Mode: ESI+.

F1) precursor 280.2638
vs (above 50% of base peak): [263.2369 [C18H31O+], 280.2634 [C18H34NO+ (precursor)]]
s (15-50%): [245.2263 [C18H29+]]
m (4-15%): [95.0857 [C7H11+], 109.1013 [C8H13+], 114.0915 [C6H12NO+], 123.1170 [C9H15+], 128.1069 [C7H14NO+], 142.1227 [C8H16NO+], 149.1326 [C11H17+], 151.1481 [C11H19+], 163.1481 [C12H19+], 165.1638 [C12H21+], 179.1792 [C13H23+]]
Call: Composition C18H34NO+; not identified further. Likely class: Fatty Acyls. RT 1175 s.

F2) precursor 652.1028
vs (above 50% of base peak): [143.0702 [C7H11O3+]]
s (15-50%): [115.0754 [C6H11O2+], 171.0650 [C8H11O4+]]
m (4-15%): [125.0598 [C7H9O2+], 547.0544 [C20H19O18+]]
w (below 4%): [111.0439]
Call: The ion is best explained as C20H30NO21S+. RT 1014 s.

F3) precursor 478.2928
vs (above 50% of base peak): [337.2734 [C21H37O3+]]
s (15-50%): [117.0101, 127.0154 [C2H8O4P+], 273.0284]
m (4-15%): [147.0203 [C5H8O3P+], 179.0466 [C6H12O4P+], 209.0568 [C7H14O5P+], 243.0175]
w (below 4%): [95.0858, 109.1014, 123.1170, 195.0409, 323.1753, 353.1880]
Call: Level 3: LPE 18:2 | C23H44NO7P | [M+H]+. RT 887 s.

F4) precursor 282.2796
vs (above 50% of base peak): [282.2789 [C18H36NO+ (precursor)]]
s (15-50%): [247.2419 [C18H31+], 265.2523 [C18H33O+]]
m (4-15%): [95.0856 [C7H11+], 97.1013 [C7H13+], 100.0758 [C5H10NO+], 109.1012 [C8H13+], 111.1169 [C8H15+], 114.0914 [C6H12NO+], 121.1012 [C9H13+], 128.1069 [C7H14NO+], 135.1168 [C10H15+], 149.1324 [C11H17+], 163.1481]
Call: Lipid FA 18:1 amide (C18H35NO, [M+H]+), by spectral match. RT 1385 s.

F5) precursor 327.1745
vs (above 50% of base peak): [105.0336 [C7H5O+], 105.0700 [C8H9+], 129.0699 [C10H9+], 207.1166 [C16H15+]]
s (15-50%): [91.0544 [C7H7+], 98.9843, 107.0492 [C7H7O+], 131.0855 [C10H11+], 153.0699 [C12H9+], 205.1009 [C16H13+], 221.0958 [C16H13O+], 231.1165 [C18H15+], 233.0358, 327.1729 [C24H23O+ (precursor)]]
Call: Best ion formula, uncertain: C24H23O+. RT 908 s.

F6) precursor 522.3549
vs (above 50% of base peak): [184.0731 [C5H15NO4P+]]
s (15-50%): [104.1070 [C5H14NO+]]
m (4-15%): [504.3439 [C26H51NO6P+], 522.3548 [C26H53NO7P+ (precursor)]]
w (below 4%): [339.2893]
Call: lysophosphatidylcholine; LPC 18:1; C26H52NO7P; [M+H]+. RT 1158 s.

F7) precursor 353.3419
vs (above 50% of base peak): [109.1013 [C8H13+], 111.1169 [C8H15+], 123.1169 [C9H15+], 151.1481 [C11H19+]]
s (15-50%): [95.0856 [C7H11+], 97.1013 [C7H13+], 125.1325 [C9H17+], 127.1118 [C8H15O+], 137.1325 [C10H17+], 149.1324 [C11H17+], 165.1637 [C12H21+], 191.1792 [C14H23+], 193.1949 [C14H25+], 353.3444 [C23H45O2+ (precursor)]]
Call: Likely formula C23H44O2 ([M+H]+, ion C23H45O2+). RT 1342 s.

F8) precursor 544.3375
vs (above 50% of base peak): [146.9817 [C2H5NaO4P+], 339.2891 [C21H39O3+], 485.2635 [C23H43NaO7P+]]
m (4-15%): [361.2707 [C21H38NaO3+], 544.3365 [C26H52NNaO7P+ (precursor)]]
w (below 4%): [104.1070]
Call: Likely formula C26H52NO7P ([M+Na]+, ion C26H52NNaO7P+). Likely class: Glycerophospholipids. RT 1043 s.

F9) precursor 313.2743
vs (above 50% of base peak): [313.2735 [C19H37O3+ (precursor)]]
m (4-15%): [95.0857 [C7H11+], 109.1013 [C8H13+], 123.1168 [C9H15+], 239.2365 [C16H31O+], 257.2473 [C16H33O2+]]
w (below 4%): [91.0544 [C7H7+], 97.1013 [C7H13+], 103.0754 [C5H11O2+], 111.0441 [C6H7O2+], 111.1172 [C8H15+], 129.0545 [C6H9O3+], 137.1325 [C10H17+], 221.2255 [C16H29+]]
Call: Composition C19H37O3+; not identified further. RT 1350 s.

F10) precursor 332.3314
vs (above 50% of base peak): [119.0856 [C9H11+], 332.3310 [C23H42N+ (precursor)]]
s (15-50%): [212.2370 [C14H30N+]]
w (below 4%): [214.2526 [C14H32N+]]
Call: Composition C23H42N+; not identified further. RT 950 s.

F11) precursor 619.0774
vs (above 50% of base peak): [127.0753 [C7H11O2+], 573.0710 [C22H21O18+]]
s (15-50%): [99.0441 [C5H7O2+], 109.0648 [C7H9O+], 517.0442 [C19H17O17+]]
m (4-15%): [99.0805 [C6H11O+], 155.0701 [C8H11O3+], 173.0805 [C8H13O4+]]
Call: Formula C23H22O20 ([M+H]+), rings plus double bonds: 13. No structure assigned. RT 1032 s.

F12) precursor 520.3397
vs (above 50% of base peak): [184.0731 [C5H15NO4P+]]
s (15-50%): [104.1071 [C5H14NO+], 520.3391 [C26H51NO7P+ (precursor)]]
m (4-15%): [502.3286 [C26H49NO6P+]]
w (below 4%): [258.1099, 337.2735]
Call: [M+H]+ of LPC 18:2, C26H50NO7P (rule-based lipid annotation). RT 904 s.

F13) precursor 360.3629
vs (above 50% of base peak): [119.0857 [C9H11+], 360.3629 [C25H46N+ (precursor)]]
s (15-50%): [240.2686 [C16H34N+]]
Call: Composition C25H46N+; not identified further. Likely class: Benzene and substituted derivatives. RT 1147 s.

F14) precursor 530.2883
vs (above 50% of base peak): [103.0390 [C4H7O3+], 389.2677 [C24H37O4+]]
s (15-50%): [119.0855 [C9H11+], 157.0494 [C7H9O4+], 203.1792 [C15H23+]]
m (4-15%): [91.0543 [C7H7+], 95.0857 [C7H11+], 105.0699 [C8H9+], 121.1011 [C9H13+], 131.0853 [C10H11+], 133.1010 [C10H13+], 157.1008 [C12H13+], 269.2258 [C20H29+], 330.2792 [C22H36NO+]]
Call: Likely formula C26H44NO8P ([M+H]+, ion C26H45NO8P+). RT 915 s.
Possible structures for C26H44NO8P [M+H]+ (probability): CCCCCC=CCC=CCC=CCC=CCCCC(=O)OCC(COP(=O)(O)OCCN)OC=O (in silico) 0.07; CCCCCC=CCC=CCC=CCC=CCCCC(=O)OC(COC=O)COP(=O)(O)OCCN (in silico) 0.06; something else 0.87

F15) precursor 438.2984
vs (above 50% of base peak): [266.2840 [C18H36N+]]
s (15-50%): [284.2946 [C18H38NO+], 420.2871 [C21H43NO5P+]]
m (4-15%): [364.2609 [C18H39NO4P+], 438.2975 [C21H45NO6P+ (precursor)]]
w (below 4%): [155.0102 [C3H8O5P+]]
Call: [M+H]+ of LPE O-16:1, C21H44NO6P; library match, given at the level the spectrum supports. Double-bond position and branching are not determined. Belongs to ether lysophosphatidylethanolamine. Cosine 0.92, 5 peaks. RT 1189 s.

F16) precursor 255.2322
vs (above 50% of base peak): [255.2314 [C16H31O2+ (precursor)]]
m (4-15%): [95.0857 [C7H11+], 97.1014 [C7H13+], 109.1013 [C8H13+], 121.1013 [C9H13+], 135.1167 [C10H15+], 149.1323, 153.1277 [C10H17O+], 163.1477, 219.2102 [C16H27+], 237.2205 [C16H29O+]]
w (below 4%): [111.1169 [C8H15+], 123.1167 [C9H15+], 139.1114 [C9H15O+]]
Call: Composition C16H31O2+; not identified further. RT 1183 s.

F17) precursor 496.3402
vs (above 50% of base peak): [104.1071 [C5H14NO+], 184.0731 [C5H15NO4P+]]
s (15-50%): [496.3396 [C24H51NO7P+ (precursor)]]
m (4-15%): [478.3292 [C24H49NO6P+]]
w (below 4%): [258.1100, 313.2731]
Call: LPC 16:0, C24H50NO7P, [M+H]+; lysophosphatidylcholine by its class-specific fragments. RT 1030 s.

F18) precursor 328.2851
vs (above 50% of base peak): [100.0758 [C5H10NO+], 328.2846 [C19H38NO3+ (precursor)]]
s (15-50%): [160.0968 [C7H14NO3+]]
Call: Likely formula C19H37NO3 ([M+H]+, ion C19H38NO3+). RT 1300 s.
Possible structures for C19H37NO3 [M+H]+ (probability): dodecyl 3-morpholin-4-ylpropanoate, CCCCCCCCCCCCOC(=O)CCN1CCOCC1 0.23; something else 0.77

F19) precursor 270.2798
vs (above 50% of base peak): [270.2791 [C17H36NO+ (precursor)]]
s (15-50%): [158.1538 [C9H20NO+]]
m (4-15%): [229.9233]
w (below 4%): [211.9121, 239.9191]
Call: Composition C17H36NO+; not identified further. RT 1315 s.
Possible structures for C17H35NO [M+H]+ (probability): N-octylnonanamide, CCCCCCCCNC(=O)CCCCCCCC 0.10; something else 0.90

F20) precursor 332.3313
vs (above 50% of base peak): [119.0855 [C9H11+], 332.3310 [C23H42N+ (precursor)]]
s (15-50%): [212.2370 [C14H30N+]]
Call: Composition C23H42N+; not identified further. Likely class: Benzene and substituted derivatives. RT 884 s.

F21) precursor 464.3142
vs (above 50% of base peak): [292.2997 [C20H38N+]]
s (15-50%): [310.3102 [C20H40NO+], 446.3027 [C23H45NO5P+], 464.3127 [C23H47NO6P+ (precursor)]]
m (4-15%): [155.0104 [C3H8O5P+], 390.2770 [C20H41NO4P+]]
Call: Lipid LPE O-18:2 (C23H46NO6P, [M+H]+); chains and positions are not fixed. RT 1240 s.

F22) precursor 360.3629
vs (above 50% of base peak): [119.0856 [C9H11+], 360.3624 [C25H46N+ (precursor)]]
s (15-50%): [240.2684 [C16H34N+]]
w (below 4%): [91.0544, 136.1121 [C9H14N+], 242.2840 [C16H36N+]]
Call: Composition C25H46N+; not identified further. Likely class: Benzene and substituted derivatives. RT 1221 s.

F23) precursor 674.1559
vs (above 50% of base peak): [128.0705]
s (15-50%): [100.0757, 133.0859 [C6H13O3+], 182.1537 [C11H20NO+], 210.1483 [C12H20NO2+]]
m (4-15%): [100.1121, 547.0551 [C20H19O18+], 595.4079]
w (below 4%): [90.0630, 117.0911, 134.0893, 177.1119]
Call: Precursor ion composition C27H32NO19+; no structure assigned. RT 1237 s.

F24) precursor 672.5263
vs (above 50% of base peak): [133.0858 [C6H13O3+]]
s (15-50%): [177.1119 [C8H17O4+]]
m (4-15%): [97.1012 [C7H13+], 111.1167 [C8H15+], 117.0910 [C6H13O2+], 131.0703 [C6H11O3+], 221.1381 [C10H21O5+], 285.2784 [C18H37O2+]]
w (below 4%): [135.1016, 175.0966, 197.2261, 241.2526, 329.3041, 655.4985]
Call: Likely formula C34H70O11 ([M+NH4]+, ion C34H74NO11+). Likely class: Organooxygen compounds. RT 1234 s.
Possible structures for C34H70O11 [M+NH4]+ (probability): CCCCCCCCCCCCCCOCCOCCOCCOCCOCCOCCOCCOCCOCCOCCO 0.49; something else 0.51

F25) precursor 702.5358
vs (above 50% of base peak): [133.0859 [C6H13O3+]]
s (15-50%): [177.1119 [C8H17O4+]]
m (4-15%): [131.0703 [C6H11O3+], 330.9604, 390.0340]
w (below 4%): [117.0913, 175.0970, 221.1385, 541.3329]
Call: Likely formula C35H72O12 ([M+NH4]+, ion C35H76NO12+). Likely class: Organooxygen compounds. RT 1057 s.
Possible structures for C35H72O12 [M+NH4]+ (probability): CCCCCCCCCCCCCOCCOCCOCCOCCOCCOCCOCCOCCOCCOCCOCCO 0.15; CC(C)CCCCCCCCCCOCCOCCOCCOCCOCCOCCOCCOCCOCCOCCOCCO 0.11; something else 0.74

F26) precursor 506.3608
vs (above 50% of base peak): [506.3602 [C26H53NO6P+ (precursor)]]
s (15-50%): [104.1071 [C5H14NO+]]
m (4-15%): [181.0260 [C5H10O5P+], 184.0731 [C5H15NO4P+], 240.0993 [C8H19NO5P+]]
w (below 4%): [124.9998 [C2H6O4P+], 365.3048, 447.2747]
Call: Lipid LPC O-18:2 (C26H52NO6P, [M+H]+); chains and positions are not fixed. RT 1211 s.

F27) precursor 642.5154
vs (above 50% of base peak): [133.0860 [C6H13O3+]]
s (15-50%): [177.1120 [C8H17O4+]]
m (4-15%): [97.1013 [C7H13+], 111.1167 [C8H15+], 117.0911 [C6H13O2+]]
w (below 4%): [99.1170, 131.0703, 221.1380]
Call: Likely formula C33H68O10 ([M+NH4]+, ion C33H72NO10+). Likely class: Organooxygen compounds. RT 1387 s.
Possible structures for C33H68O10 [M+NH4]+ (probability): CCCCCCCCCCCCCCCOCCOCCOCCOCCOCCOCCOCCOCCOCCO 0.30; CCCCCCCCC(C)CCCCCOCCOCCOCCOCCOCCOCCOCCOCCOCCO (in silico) 0.03; something else 0.67

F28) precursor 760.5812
vs (above 50% of base peak): [133.0859, 184.0731 [C5H15NO4P+]]
m (4-15%): [117.0911 [C6H13O2+], 177.1120]
w (below 4%): [97.1013, 111.1169, 124.9999, 131.0703]
Call: Lipid: PC 34:1 (C42H82NO8P, [M+H]+). RT 1203 s.

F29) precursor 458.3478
vs (above 50% of base peak): [121.0648 [C8H9O+], 133.0859, 165.0909 [C10H13O2+], 315.1801 [C16H27O6+]]
s (15-50%): [177.1120, 209.1170 [C12H17O3+], 247.2052 [C17H27O+], 291.2316]
m (4-15%): [147.0805 [C10H11O+], 227.1273 [C12H19O4+], 271.1530 [C14H23O5+], 441.3225 [C25H45O6+]]
w (below 4%): [93.0704, 163.1134]
Call: Likely formula C25H44O6 ([M+NH4]+, ion C25H48NO6+). Likely class: Benzene and substituted derivatives. RT 926 s.
Possible structures for C25H44O6 [M+NH4]+ (probability): CCCCCCC(C)(C)c1ccc(OCCOCCOCCOCCOCCO)cc1 0.43; CCCCCCCCCc1ccc(OCCOCCOCCOCCOCCO)cc1 0.11; CCCCCC(C)(CC)c1ccc(OCCOCCOCCOCCOCCO)cc1 0.04; CCC(C)CCC(CC)c1ccc(OCCOCCOCCOCCOCCO)cc1 0.04; something else 0.38

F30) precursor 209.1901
vs (above 50% of base peak): [209.1895 [C14H25O+ (precursor)]]
s (15-50%): [191.1791 [C14H23+]]
m (4-15%): [95.0856 [C7H11+], 97.1012 [C7H13+], 109.1012 [C8H13+], 111.1168 [C8H15+], 121.1012 [C9H13+], 135.1167 [C10H15+], 149.1324 [C11H17+]]
w (below 4%): [107.0856 [C8H11+], 123.1166 [C9H15+], 131.0493, 139.1119 [C9H15O+], 153.1271 [C10H17O+]]
Call: Composition C14H25O+; not identified further. RT 880 s.

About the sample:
Sample origin: Homo sapiens
Instrument: LTQ Orbitrap Velos
Method: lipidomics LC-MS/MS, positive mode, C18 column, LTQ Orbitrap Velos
Material: cultured lung cells, lipid extract
Time: 12 h
Treatment: mock infection
Extract: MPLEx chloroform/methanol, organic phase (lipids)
Strain: Calu-3
Dataset: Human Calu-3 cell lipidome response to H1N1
Tags: omics, lipidomics, H7N9
MassIVE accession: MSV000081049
